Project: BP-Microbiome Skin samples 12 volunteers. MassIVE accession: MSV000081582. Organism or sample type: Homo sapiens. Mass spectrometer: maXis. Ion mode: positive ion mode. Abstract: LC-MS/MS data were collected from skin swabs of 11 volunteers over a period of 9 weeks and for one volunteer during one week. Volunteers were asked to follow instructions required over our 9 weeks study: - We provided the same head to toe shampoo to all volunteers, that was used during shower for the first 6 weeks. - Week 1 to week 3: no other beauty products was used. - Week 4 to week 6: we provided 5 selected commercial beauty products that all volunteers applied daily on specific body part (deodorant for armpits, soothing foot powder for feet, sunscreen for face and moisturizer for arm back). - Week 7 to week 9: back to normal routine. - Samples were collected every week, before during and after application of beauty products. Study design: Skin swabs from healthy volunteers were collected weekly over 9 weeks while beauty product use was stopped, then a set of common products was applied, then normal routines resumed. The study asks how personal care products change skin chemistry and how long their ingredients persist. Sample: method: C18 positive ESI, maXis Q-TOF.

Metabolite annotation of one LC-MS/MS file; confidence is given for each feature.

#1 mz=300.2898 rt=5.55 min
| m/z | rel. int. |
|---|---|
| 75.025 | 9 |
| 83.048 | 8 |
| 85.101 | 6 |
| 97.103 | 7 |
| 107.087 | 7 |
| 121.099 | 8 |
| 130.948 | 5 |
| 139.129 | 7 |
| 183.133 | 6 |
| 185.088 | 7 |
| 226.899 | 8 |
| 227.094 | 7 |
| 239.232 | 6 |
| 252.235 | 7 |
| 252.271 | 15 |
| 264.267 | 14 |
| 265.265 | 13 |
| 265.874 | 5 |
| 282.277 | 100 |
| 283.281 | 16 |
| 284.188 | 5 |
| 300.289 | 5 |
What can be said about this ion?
Ion formula C18H38NO2+; adduct and structure open. Estimated probability 1.00.
Assigned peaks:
- 300.289 precursor
- 282.277 C18H36NO+ (loss of H2O)
- 264.267 C18H34N+ (loss of 2 H2O)
- 252.271 C17H34N+ (loss of CH4O2)
- 85.101 C6H13+
- 83.048 C5H7O+

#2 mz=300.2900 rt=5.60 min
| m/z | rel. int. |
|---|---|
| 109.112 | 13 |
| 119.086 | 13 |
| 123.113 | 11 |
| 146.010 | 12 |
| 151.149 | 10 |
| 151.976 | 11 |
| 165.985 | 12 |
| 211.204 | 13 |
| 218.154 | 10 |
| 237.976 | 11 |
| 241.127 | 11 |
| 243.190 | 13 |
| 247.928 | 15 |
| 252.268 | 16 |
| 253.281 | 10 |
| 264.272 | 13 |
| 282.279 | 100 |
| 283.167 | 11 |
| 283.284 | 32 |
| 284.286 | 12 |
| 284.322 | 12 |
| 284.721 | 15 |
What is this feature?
Ion formula C18H38NO2+; adduct and structure open. Estimated probability 1.00.
Assigned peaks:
- 282.279 C18H36NO+ (loss of H2O)
- 252.268 C17H34N+ (loss of CH4O2)
- 211.204 C14H27O+ (loss of C4H11NO)
- 151.149 C11H19+ (loss of C7H19NO2)
- 119.086 C9H11+ (loss of C9H27NO2)

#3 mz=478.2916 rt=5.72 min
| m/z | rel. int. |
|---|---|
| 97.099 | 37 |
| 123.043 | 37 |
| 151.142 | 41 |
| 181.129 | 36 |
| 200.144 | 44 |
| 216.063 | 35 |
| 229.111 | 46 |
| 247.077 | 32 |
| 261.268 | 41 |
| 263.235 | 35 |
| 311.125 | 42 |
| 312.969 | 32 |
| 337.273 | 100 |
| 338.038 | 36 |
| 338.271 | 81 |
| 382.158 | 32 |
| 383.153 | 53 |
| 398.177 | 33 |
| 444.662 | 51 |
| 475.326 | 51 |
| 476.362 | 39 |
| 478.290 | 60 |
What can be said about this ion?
[M+H]+ of LPE 18:2, C23H44NO7P (rule-based lipid annotation).
Assigned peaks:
- 478.290 precursor
- 338.271 C20H36NO3+ (loss of C3H9O4P)
- 337.273 C21H37O3+ (loss of C2H8NO4P)
- 311.125 C12H24O7P+ (loss of C11H21N)
- 263.235 C18H31O+
- 216.063 C5H15NO6P+
- 200.144 C14H18N+
- 123.043 C7H7O2+

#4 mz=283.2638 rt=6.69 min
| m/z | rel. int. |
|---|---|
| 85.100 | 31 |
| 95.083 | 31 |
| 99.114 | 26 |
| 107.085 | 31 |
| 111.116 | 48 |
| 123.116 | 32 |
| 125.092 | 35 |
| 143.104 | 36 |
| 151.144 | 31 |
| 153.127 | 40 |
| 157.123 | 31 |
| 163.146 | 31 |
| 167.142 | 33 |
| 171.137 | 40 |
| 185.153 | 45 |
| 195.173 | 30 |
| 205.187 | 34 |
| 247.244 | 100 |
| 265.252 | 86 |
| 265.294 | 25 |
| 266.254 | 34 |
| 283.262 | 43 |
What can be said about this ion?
Ion formula C18H35O2+; adduct and structure open. Estimated probability 0.99.
Assigned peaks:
- 283.262 precursor
- 265.252 C18H33O+ (loss of H2O)
- 247.244 C18H31+ (loss of 2 H2O)
- 195.173 C13H23O+ (loss of C5H12O)
- 185.153 C11H21O2+ (loss of C7H14)
- 171.137 C10H19O2+ (loss of C8H16)
- 167.142 C11H19O+ (loss of C7H16O)
- 157.123 C9H17O2+ (loss of C9H18)
- 153.127 C10H17O+ (loss of C8H18O)
- 123.116 C9H15+ (loss of C9H20O2)
- 111.116 C8H15+ (loss of C10H20O2)
- 107.085 C8H11+ (loss of C10H24O2)
- 85.100 C6H13+ (loss of C12H22O2)

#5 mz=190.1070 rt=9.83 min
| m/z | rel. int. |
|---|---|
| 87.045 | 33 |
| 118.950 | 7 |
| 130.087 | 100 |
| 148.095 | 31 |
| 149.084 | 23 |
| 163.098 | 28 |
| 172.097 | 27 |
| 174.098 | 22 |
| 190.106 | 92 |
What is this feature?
Ion formula C8H16NO4+; adduct and structure open. Estimated probability 1.00.
Assigned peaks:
- 190.106 precursor
- 172.097 C8H14NO3+ (loss of H2O)
- 148.095 C6H14NO3+ (loss of C2H2O)
- 130.087 C6H12NO2+ (loss of C2H4O2)
- 87.045 C4H7O2+ (loss of C4H9NO2)
